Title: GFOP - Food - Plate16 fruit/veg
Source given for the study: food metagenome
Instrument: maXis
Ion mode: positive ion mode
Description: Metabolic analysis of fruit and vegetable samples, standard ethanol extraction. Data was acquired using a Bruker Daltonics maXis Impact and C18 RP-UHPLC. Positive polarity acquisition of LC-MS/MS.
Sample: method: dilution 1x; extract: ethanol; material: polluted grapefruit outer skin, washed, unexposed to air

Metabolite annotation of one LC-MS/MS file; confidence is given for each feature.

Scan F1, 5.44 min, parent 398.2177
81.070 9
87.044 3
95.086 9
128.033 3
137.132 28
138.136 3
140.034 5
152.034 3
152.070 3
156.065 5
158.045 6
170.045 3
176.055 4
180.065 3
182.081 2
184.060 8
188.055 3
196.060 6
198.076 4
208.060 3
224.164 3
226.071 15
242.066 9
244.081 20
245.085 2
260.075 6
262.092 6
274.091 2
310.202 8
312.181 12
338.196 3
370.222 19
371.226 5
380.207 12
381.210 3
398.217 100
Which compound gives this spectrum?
Ion formula C20H32NO7+; adduct and structure open.
Fragment ions: 398.217 C20H32NO7+ precursor; 380.207 C20H30NO6+ (H2O lost); 370.222 C19H32NO6+ (CO lost); 338.196 C18H28NO5+ (C2H4O2 lost); 312.181 C16H26NO5+ (C4H6O2 lost); 310.202 C17H28NO4+ (C3H4O3 lost); 274.091 C11H16NO7+; 262.092 C10H16NO7+; 260.075 C10H14NO7+; 244.081 C10H14NO6+; 242.066 C10H12NO6+; 226.071 C10H12NO5+; 224.164 C13H22NO2+; 208.060 C10H10NO4+; 198.076 C9H12NO4+; 196.060 C9H10NO4+; 188.055 C7H10NO5+; 184.060 C8H10NO4+; 182.081 C9H12NO3+; 180.065 C9H10NO3+; 176.055 C6H10NO5+; 170.045 C7H8NO4+; 158.045 C6H8NO4+; 156.065 C7H10NO3+; 152.070 C8H10NO2+; 152.034 C7H6NO3+; 140.034 C6H6NO3+; 137.132 C10H17+; 128.033 C5H6NO3+; 95.086 C7H11+; 87.044 C4H7O2+; 81.070 C6H9+

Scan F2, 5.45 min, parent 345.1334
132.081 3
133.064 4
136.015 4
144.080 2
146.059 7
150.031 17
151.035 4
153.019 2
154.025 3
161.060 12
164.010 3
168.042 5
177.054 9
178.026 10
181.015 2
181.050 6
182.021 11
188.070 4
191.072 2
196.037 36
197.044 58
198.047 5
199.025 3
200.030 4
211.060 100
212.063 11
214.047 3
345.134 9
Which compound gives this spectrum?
C19H21O6+; most likely C19H20O6 as [M+H]+. No structure assigned.
Structure candidates for C19H20O6 [M+H]+, most likely first: COc1ccc(C2CC(=O)c3c(cc(OC)c(OC)c3OC)O2)cc1 (30%); COc1ccc(C=CC(=O)c2c(OC)cc(OC)c(OC)c2O)cc1 (3%); COc1ccc(C=CC(=O)c2c(O)cc(OC)c(OC)c2OC)cc1 (3%); something else (64%)
Fragment ions: 345.134 C19H21O6+ precursor; 211.060 C10H11O5+; 197.044 C9H9O5+; 196.037 C9H8O5+•; 182.021 C8H6O5+•; 181.050 C9H9O4+; 177.054 C10H9O3+; 161.060 C10H9O2+; 150.031 C8H6O3+•

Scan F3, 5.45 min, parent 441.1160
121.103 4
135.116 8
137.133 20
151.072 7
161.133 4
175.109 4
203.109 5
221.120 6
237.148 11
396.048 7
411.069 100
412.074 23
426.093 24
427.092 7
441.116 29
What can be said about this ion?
C21H22NaO9+; most likely C21H22O9 as [M+Na]+. No structure assigned.
Structure candidates for C21H22O9 [M+Na]+, most likely first: Natsudaidain, COc1ccc(-c2oc3c(OC)c(OC)c(OC)c(OC)c3c(=O)c2O)cc1OC (16%); Gardenin A, COc1cc(-c2cc(=O)c3c(O)c(OC)c(OC)c(OC)c3o2)cc(OC)c1OC (4%); COc1ccc(-c2oc3c(OC)c(OC)c(OC)c(O)c3c(=O)c2OC)cc1OC (4%); something else (76%)
Fragment ions: 441.116 C21H22NaO9+ precursor; 426.093 C20H19NaO9+•; 411.069 C19H16NaO9+ (C2H6 lost); 175.109 C10H16NaO+; 135.116 C10H15+

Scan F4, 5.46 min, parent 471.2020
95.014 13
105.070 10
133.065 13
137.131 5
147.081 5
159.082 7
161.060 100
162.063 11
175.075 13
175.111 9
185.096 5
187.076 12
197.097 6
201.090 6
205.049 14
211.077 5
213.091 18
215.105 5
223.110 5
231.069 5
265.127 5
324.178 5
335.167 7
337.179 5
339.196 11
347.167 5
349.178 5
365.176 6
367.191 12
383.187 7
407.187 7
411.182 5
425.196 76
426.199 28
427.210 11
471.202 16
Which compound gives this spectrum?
[M+H]+ of C26H30O8. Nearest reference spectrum Limonin, c1(C2OC(=O)C3OC34C2(C)CCC2C35COC(=O)CC3OC(C)(C)C5CC(=O)C24C)ccoc1; the fit is partial, so an isomer is as likely.
Fragment ions: 471.202 C26H31O8+ precursor; 427.210 C25H31O6+ (CO2 lost); 425.196 C25H29O6+ (CH2O2 lost); 367.191 C23H27O4+; 339.196 C22H27O3+; 337.179 C22H25O3+; 213.091 C14H13O2+; 205.049 C11H9O4+; 201.090 C13H13O2+; 187.076 C12H11O2+; 175.075 C11H11O2+; 161.060 C10H9O2+; 147.081 C10H11O+; 133.065 C9H9O+; 105.070 C8H9+; 95.014 C5H3O2+

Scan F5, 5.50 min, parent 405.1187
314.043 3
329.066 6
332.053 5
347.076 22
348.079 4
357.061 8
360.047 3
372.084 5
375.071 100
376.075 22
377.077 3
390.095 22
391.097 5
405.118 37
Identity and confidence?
C20H21O9+; most likely C20H20O9 as [M+H]+. No structure assigned. Class: Flavonoids.
Fragment ions: 405.118 C20H21O9+ precursor; 390.095 C19H18O9+•; 375.071 C18H15O9+ (C2H6 lost); 357.061 C18H13O8+ (C2H8O lost); 347.076 C17H15O8+ (C3H6O lost); 329.066 C17H13O7+ (C3H8O2 lost)

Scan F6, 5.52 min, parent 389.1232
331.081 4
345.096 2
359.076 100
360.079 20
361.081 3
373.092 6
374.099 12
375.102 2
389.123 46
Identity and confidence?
Ion formula C20H21O8+; adduct and structure open. Class: Flavonoids.
Fragment ions: 389.123 C20H21O8+ precursor; 374.099 C19H18O8+•; 373.092 C19H17O8+ (CH4 lost); 359.076 C18H15O8+ (C2H6 lost)

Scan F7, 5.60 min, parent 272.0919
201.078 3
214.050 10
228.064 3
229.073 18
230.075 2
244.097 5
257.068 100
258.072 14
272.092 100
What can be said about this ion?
C15H14NO4+; most likely C15H13NO4 as [M+H]+. No structure assigned.
Structure candidates for C15H13NO4 [M+H]+, most likely first: 6,8-dimethoxy-3-methyl-9H-carbazole-1,4-dione, COc1cc(OC)c2[nH]c3c(c2c1)C(=O)C(C)=CC3=O (10%); 5,7-dimethoxy-3-methyl-9H-carbazole-1,4-dione, COc1cc(OC)c2c3c([nH]c2c1)C(=O)C=C(C)C3=O (7%); 3,6-dimethoxy-2-methyl-9H-carbazole-1,4-dione, COC1=C(C)C(=O)c2[nH]c3ccc(OC)cc3c2C1=O (4%); 8-hydroxy-3,7-dimethoxy-4-methylindeno[1,2-b]pyridin-5-one, COc1cc2c(cc1O)-c1ncc(OC)c(C)c1C2=O (3%); something else (76%)
Fragment ions: 272.092 C15H14NO4+ precursor; 257.068 C14H11NO4+•; 244.097 C14H14NO3+ (CO lost); 229.073 C13H11NO3+•; 214.050 C12H8NO3+ (C3H6O lost)

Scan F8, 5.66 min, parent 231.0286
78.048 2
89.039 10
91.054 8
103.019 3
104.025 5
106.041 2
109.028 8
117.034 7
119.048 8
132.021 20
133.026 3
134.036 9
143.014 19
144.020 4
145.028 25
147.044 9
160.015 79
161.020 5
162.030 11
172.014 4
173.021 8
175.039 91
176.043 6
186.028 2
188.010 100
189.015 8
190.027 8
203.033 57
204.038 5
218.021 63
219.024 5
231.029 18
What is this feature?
Ion formula C12H7O5+; adduct and structure open.
Fragment ions: 231.029 C12H7O5+ precursor; 218.021 C11H6O5+•; 203.033 C11H7O4+ (CO lost); 175.039 C10H7O3+ (C2O2 lost); 162.030 C9H6O3+•; 147.044 C9H7O2+ (C3O3 lost); 145.028 C9H5O2+ (C3H2O3 lost); 117.034 C8H5O+

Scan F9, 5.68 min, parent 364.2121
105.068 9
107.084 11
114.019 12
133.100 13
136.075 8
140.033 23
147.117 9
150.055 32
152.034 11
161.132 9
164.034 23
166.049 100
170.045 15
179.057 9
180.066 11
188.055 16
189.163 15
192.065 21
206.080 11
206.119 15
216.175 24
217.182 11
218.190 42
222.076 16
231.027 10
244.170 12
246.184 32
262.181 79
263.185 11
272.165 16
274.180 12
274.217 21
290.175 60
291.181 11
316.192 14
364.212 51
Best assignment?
Ion formula C20H30NO5+; adduct and structure open.
Fragment ions: 364.212 C20H30NO5+ precursor; 290.175 C17H24NO3+ (C3H6O2 lost); 274.180 C17H24NO2+ (C3H6O3 lost); 272.165 C17H22NO2+ (C3H8O3 lost); 246.184 C16H24NO+; 244.170 C16H22NO+; 222.076 C11H12NO4+; 218.190 C15H24N+; 217.182 C15H23N+•; 216.175 C15H22N+; 192.065 C10H10NO3+; 189.163 C14H21+; 188.055 C7H10NO5+; 180.066 C9H10NO3+; 170.045 C7H8NO4+; 166.049 C8H8NO3+; 164.034 C8H6NO3+; 161.132 C12H17+; 152.034 C7H6NO3+; 150.055 C8H8NO2+; 147.117 C11H15+; 136.075 C8H10NO+; 114.019 C4H4NO3+; 107.084 C8H11+

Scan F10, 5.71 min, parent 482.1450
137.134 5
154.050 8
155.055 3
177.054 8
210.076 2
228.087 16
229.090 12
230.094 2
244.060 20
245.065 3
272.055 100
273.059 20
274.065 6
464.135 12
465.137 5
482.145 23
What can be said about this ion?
C25H24NO9+; most likely C25H23NO9 as [M+H]+. No structure assigned.
Fragment ions: 482.145 C25H24NO9+ precursor; 464.135 C25H22NO8+ (H2O lost); 272.055 C14H10NO5+; 244.060 C13H10NO4+; 228.087 C10H14NO5+; 177.054 C10H9O3+; 154.050 C7H8NO3+

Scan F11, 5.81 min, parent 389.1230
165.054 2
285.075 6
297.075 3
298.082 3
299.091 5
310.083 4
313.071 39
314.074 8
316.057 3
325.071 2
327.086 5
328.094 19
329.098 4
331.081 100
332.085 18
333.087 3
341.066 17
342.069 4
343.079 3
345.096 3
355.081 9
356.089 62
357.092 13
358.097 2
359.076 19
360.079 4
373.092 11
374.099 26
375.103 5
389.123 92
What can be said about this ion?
Tentative: Artemetin (C20H20O8, [M+H]+), COc1ccc(-c2oc3cc(OC)c(OC)c(O)c3c(=O)c2OC)cc1OC, or a close isomer.
Fragment ions: 389.123 C20H21O8+ precursor; 374.099 C19H18O8+•; 373.092 C19H17O8+ (CH4 lost); 359.076 C18H15O8+ (C2H6 lost); 356.089 C19H16O7+•; 355.081 C19H15O7+ (CH6O lost); 345.096 C18H17O7+ (C2H4O lost); 341.066 C18H13O7+ (C2H8O lost); 331.081 C17H15O7+ (C3H6O lost); 328.094 C18H16O6+•; 327.086 C18H15O6+ (C2H6O2 lost); 325.071 C18H13O6+ (C2H8O2 lost); 313.071 C17H13O6+ (C3H8O2 lost); 299.091 C17H15O5+ (C3H6O3 lost); 297.075 C17H13O5+ (C3H8O3 lost); 285.075 C16H13O5+; 165.054 C9H9O3+

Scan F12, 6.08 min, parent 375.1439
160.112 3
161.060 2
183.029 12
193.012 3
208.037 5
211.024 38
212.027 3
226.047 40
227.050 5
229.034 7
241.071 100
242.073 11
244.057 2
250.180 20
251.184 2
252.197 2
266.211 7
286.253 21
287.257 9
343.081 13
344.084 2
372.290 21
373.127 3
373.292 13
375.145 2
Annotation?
C20H23O7+; most likely C20H22O7 as [M+H]+. No structure assigned.
Structure candidates for C20H22O7 [M+H]+, most likely first: 5,6,7,8,4'-Pentamethoxyflavanone, COc1ccc(C2CC(=O)c3c(OC)c(OC)c(OC)c(OC)c3O2)cc1 (31%); something else (69%)
Fragment ions: 375.145 C20H23O7+ precursor; 241.071 C11H13O6+; 229.034 C9H9O7+; 226.047 C10H10O6+•; 211.024 C9H7O6+; 183.029 C8H7O5+

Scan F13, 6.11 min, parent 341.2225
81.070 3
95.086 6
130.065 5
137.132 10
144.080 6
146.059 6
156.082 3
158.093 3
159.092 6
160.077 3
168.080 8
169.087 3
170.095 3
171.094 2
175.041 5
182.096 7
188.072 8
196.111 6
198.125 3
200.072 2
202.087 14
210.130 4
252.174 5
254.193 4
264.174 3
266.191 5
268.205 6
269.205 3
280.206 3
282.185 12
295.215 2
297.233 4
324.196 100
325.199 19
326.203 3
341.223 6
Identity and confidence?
C21H29N2O2+; most likely C21H28N2O2 as [M+H]+. No structure assigned.
Fragment ions: 341.223 C21H29N2O2+ precursor; 324.196 C21H26NO2+ (NH3 lost); 297.233 C20H29N2+ (CO2 lost); 282.185 C19H24NO+ (C2H5NO lost); 252.174 C18H22N+ (C3H7NO2 lost); 202.087 C12H12NO2+; 196.111 C14H14N+; 182.096 C13H12N+; 168.080 C12H10N+; 159.092 C10H11N2+; 146.059 C9H8NO+; 144.080 C10H10N+; 137.132 C10H17+; 130.065 C9H8N+; 95.086 C7H11+

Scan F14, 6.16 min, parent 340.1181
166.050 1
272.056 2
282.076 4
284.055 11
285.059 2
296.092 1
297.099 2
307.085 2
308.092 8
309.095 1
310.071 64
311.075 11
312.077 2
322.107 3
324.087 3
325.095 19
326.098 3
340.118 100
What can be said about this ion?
C19H18NO5+; most likely C19H17NO5 as [M+H]+. No structure assigned.
Structure candidates for C19H17NO5 [M+H]+, most likely first: COc1c(O)ccc2c(=O)c3c(O)cc4c(c3[nH]c12)C=CC(C)(C)O4 (20%); Citracridone III, Cn1c2c(O)c(O)ccc2c(=O)c2c(O)cc3c(c21)C=CC(C)(C)O3 (5%); something else (75%)
Fragment ions: 340.118 C19H18NO5+ precursor; 325.095 C18H15NO5+•; 324.087 C18H14NO5+ (CH4 lost); 322.107 C19H16NO4+ (H2O lost); 310.071 C17H12NO5+ (C2H6 lost); 308.092 C18H14NO4+ (CH4O lost); 284.055 C15H10NO5+ (C4H8 lost); 282.076 C16H12NO4+ (C3H6O lost)

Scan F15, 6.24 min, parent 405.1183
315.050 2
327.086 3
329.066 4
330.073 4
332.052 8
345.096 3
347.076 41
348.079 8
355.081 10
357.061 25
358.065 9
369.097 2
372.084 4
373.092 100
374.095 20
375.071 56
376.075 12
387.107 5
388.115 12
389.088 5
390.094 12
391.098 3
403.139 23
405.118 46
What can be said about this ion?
C20H21O9+; most likely C20H20O9 as [M+H]+. No structure assigned.
Fragment ions: 405.118 C20H21O9+ precursor; 390.094 C19H18O9+•; 388.115 C20H20O8+•; 387.107 C20H19O8+ (H2O lost); 375.071 C18H15O9+ (C2H6 lost); 373.092 C19H17O8+ (CH4O lost); 357.061 C18H13O8+ (C2H8O lost); 355.081 C19H15O7+ (CH6O2 lost); 347.076 C17H15O8+ (C3H6O lost); 329.066 C17H13O7+ (C3H8O2 lost)

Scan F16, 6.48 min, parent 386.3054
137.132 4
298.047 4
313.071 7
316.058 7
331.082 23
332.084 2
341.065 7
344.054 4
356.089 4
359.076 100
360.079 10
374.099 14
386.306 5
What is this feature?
Unknown.

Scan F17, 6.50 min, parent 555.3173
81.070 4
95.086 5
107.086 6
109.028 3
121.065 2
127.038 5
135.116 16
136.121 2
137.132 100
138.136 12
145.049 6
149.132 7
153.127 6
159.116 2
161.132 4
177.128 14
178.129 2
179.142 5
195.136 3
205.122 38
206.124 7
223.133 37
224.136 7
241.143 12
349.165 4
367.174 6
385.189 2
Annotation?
Ion formula C29H47O10+; adduct and structure open.
Fragment ions: 367.174 C19H27O7+; 241.143 C13H21O4+; 223.133 C13H19O3+; 205.122 C13H17O2+; 179.142 C12H19O+; 177.128 C12H17O+; 161.132 C12H17+; 153.127 C10H17O+; 149.132 C11H17+; 145.049 C6H9O4+; 137.132 C10H17+; 135.116 C10H15+; 127.038 C6H7O3+; 107.086 C8H11+; 95.086 C7H11+

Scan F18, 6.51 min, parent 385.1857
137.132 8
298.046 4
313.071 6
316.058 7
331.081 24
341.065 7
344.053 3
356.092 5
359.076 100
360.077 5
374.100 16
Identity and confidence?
Unassigned.
